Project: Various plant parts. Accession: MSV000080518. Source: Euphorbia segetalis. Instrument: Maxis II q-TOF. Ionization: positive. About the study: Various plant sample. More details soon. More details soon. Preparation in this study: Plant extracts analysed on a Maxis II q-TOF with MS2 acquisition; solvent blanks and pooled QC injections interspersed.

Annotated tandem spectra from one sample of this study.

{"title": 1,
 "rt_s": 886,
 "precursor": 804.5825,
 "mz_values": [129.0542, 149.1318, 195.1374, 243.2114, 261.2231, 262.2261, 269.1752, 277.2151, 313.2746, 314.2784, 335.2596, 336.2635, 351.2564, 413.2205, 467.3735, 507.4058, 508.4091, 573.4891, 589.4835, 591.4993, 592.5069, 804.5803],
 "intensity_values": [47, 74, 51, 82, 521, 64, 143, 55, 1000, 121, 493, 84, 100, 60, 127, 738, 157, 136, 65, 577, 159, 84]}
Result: No confident match or formula.

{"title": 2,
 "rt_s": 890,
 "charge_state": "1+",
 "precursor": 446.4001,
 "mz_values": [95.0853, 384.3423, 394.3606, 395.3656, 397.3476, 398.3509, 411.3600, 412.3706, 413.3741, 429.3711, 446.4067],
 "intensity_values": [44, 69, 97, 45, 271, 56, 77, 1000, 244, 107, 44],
 "label": ["C7H11+", "", "", "", "", "", "C29H47O+ loss of H2O + NH3", "C29H48O+•", "", "C29H49O2+ loss of NH3", ""]}
Result: Ion formula C29H52NO2+; adduct and structure open. This ion alone may not settle the call.

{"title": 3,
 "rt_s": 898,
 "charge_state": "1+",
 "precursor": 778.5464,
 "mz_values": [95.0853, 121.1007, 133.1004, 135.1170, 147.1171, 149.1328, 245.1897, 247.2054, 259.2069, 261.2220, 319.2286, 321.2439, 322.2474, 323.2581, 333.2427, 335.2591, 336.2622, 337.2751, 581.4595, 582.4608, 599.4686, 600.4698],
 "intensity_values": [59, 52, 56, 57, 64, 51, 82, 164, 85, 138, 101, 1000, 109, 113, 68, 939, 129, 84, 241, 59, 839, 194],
 "label": ["C7H11+", "", "", "C10H15+", "C11H15+", "C11H17+", "C17H25O+", "C17H27O+", "", "", "C23H29N+•", "C23H31N+•", "", "C20H35O3+", "C21H33O3+", "C24H33N+•", "", "", "C31H65O9+", "", "C41H61NO2+•", ""]}
Result: Formula only (level 4): ion C44H76NO10+; adduct uncertain.

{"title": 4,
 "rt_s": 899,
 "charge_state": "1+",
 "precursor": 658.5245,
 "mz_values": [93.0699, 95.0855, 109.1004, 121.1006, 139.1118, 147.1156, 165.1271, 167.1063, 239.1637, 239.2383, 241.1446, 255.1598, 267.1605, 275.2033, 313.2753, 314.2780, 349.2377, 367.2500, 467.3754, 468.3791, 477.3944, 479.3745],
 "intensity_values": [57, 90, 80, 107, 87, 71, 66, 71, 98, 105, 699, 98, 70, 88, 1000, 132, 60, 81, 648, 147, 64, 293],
 "label": ["C7H9+", "C7H11+", "C8H13+", "", "C9H15O+", "C11H15+", "C11H17O+", "C10H15O2+", "C14H23O3+", "", "C16H19NO+•", "", "", "", "C22H35N+•", "", "C21H33O4+", "", "", "", "", ""]}
Result: Ion formula C37H72NO8+; adduct and structure open.

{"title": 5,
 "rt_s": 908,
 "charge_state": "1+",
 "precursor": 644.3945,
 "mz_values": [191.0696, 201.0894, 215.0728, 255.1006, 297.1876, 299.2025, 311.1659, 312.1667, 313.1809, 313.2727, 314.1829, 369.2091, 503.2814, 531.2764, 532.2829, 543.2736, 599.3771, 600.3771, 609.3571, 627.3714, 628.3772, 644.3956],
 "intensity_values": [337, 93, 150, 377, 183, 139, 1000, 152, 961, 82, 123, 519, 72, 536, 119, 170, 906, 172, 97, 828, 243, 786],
 "label": ["C11H11O3+", "", "C16H9N+•", "C16H15O3+", "", "", "C23H21N+•", "", "C23H23N+•", "C19H37O3+", "", "C26H27NO+•", "", "", "C33H40O6+•", "C34H39O6+", "", "C39H52O5+•", "C40H49O5+ loss of H2O + NH3", "", "", "precursor"]}
Result: Ion formula C40H54NO6+; adduct and structure open.

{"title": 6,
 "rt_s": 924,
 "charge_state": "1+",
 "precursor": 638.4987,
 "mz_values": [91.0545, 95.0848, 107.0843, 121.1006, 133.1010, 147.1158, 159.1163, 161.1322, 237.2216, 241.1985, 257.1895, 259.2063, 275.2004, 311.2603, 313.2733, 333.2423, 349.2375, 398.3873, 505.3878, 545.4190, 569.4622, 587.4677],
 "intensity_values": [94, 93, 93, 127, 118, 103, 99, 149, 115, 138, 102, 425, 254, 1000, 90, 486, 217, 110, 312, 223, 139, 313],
 "label": ["C7H7+", "C7H11+", "C8H11+", "", "", "C11H15+", "C12H15+", "C12H17+", "C16H29O+", "", "C18H25O+", "C18H27O+", "C18H27O2+", "C22H33N+•", "C19H37O3+", "C21H33O3+", "C21H33O4+", "", "C31H53O5+", "C34H57O5+ loss of C3H11NO2", "", ""]}
Result: Ion formula C37H68NO7+; adduct and structure open.

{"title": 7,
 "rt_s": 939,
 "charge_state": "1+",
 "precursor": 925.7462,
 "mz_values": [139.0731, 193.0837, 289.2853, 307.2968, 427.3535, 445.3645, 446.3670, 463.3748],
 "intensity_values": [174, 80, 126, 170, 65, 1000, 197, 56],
 "label": ["", "", "", "", "", "C29H49O3+", "", "C29H51O4+"]}
Result: Ion formula C58H101O8+; adduct and structure open. This ion alone may not settle the call.

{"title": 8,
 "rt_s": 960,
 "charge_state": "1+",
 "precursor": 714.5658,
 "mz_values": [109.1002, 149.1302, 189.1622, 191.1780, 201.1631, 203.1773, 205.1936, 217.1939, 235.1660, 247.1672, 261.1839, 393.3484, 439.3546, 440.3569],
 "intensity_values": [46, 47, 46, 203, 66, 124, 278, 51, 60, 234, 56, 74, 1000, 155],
 "label": ["C8H13+", "", "", "C14H23+", "C15H21+", "", "C15H25+", "C16H25+", "", "", "C17H25O2+", "", "C30H47O2+", ""]}
Result: Likely formula C44H72O6 ([M+NH4]+, ion C44H76NO6+). Class: Prenol lipids.

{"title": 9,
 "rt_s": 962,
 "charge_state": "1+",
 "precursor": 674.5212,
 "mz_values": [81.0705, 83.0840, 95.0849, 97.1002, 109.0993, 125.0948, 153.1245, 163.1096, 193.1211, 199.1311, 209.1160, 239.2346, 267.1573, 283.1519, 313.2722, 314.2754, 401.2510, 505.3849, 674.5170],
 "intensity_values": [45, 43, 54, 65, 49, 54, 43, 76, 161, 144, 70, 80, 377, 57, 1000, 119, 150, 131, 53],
 "label": ["C6H9+", "", "C7H11+", "C7H13+", "", "C8H13O+", "", "", "C12H17O2+", "", "C12H17O3+", "", "C15H23O4+", "", "C19H37O3+", "", "C21H37O7+", "", "precursor"]}
Result: Likely formula C37H68O9 ([M+NH4]+, ion C37H72NO9+).

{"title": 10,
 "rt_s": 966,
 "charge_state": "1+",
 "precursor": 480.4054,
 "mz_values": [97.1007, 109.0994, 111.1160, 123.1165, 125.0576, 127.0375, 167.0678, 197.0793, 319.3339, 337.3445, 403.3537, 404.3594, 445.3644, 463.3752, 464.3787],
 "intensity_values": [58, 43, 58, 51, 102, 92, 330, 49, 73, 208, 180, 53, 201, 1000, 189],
 "label": ["C7H13+", "", "C8H15+", "C9H15+", "", "", "", "", "C23H43+", "C23H45O+", "", "", "C29H49O3+ loss of H2O + NH3", "C29H51O4+ loss of NH3", ""]}
Result: Likely formula C29H50O4 ([M+NH4]+, ion C29H54NO4+).
Candidates for C29H50O4 [M+NH4]+, with the chance of each: Alpha-Tocospiro A, CC(=O)C1(O)C(C)=C(C)C(=O)C12CCC(C)(CCCC(C)CCCC(C)CCCC(C)C)O2, p=0.37; CC(=O)C12OC(C)(CCCC(C)CCCC(C)CCCC(C)C)CCC1(O)C(=O)C(C)=C2C, p=0.15; not listed, p=0.48

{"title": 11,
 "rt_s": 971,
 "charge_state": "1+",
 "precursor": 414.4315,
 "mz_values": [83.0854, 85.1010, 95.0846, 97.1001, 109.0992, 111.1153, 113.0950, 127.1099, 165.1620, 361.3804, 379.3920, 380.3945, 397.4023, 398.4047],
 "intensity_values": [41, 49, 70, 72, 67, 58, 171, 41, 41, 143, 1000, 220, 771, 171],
 "label": ["C6H11+", "C6H13+", "C7H11+", "C7H13+", "", "", "C7H13O+", "", "", "C26H49+ loss of 2 H2O + NH3", "C26H51O+ loss of H2O + NH3", "", "C26H53O2+ loss of NH3", ""]}
Result: Likely formula C26H52O2 ([M+NH4]+, ion C26H56NO2+). Class: Fatty Acyls.

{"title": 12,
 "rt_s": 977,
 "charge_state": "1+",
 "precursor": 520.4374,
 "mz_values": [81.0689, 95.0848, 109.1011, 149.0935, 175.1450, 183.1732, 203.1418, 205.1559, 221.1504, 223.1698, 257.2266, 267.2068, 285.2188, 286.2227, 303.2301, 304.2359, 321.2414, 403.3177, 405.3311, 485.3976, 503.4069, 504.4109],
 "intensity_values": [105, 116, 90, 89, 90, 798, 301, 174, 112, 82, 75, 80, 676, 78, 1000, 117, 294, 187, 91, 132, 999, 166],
 "label": ["C6H9+", "C7H11+", "C8H13+", "", "", "C12H23O+", "C14H19O+", "", "", "", "C19H29+", "", "", "", "C20H31O2+", "", "C20H33O3+", "", "", "C32H53O3+ loss of H2O + NH3", "C32H55O4+ loss of NH3", ""]}
Result: Ion formula C32H58NO4+; adduct and structure open.
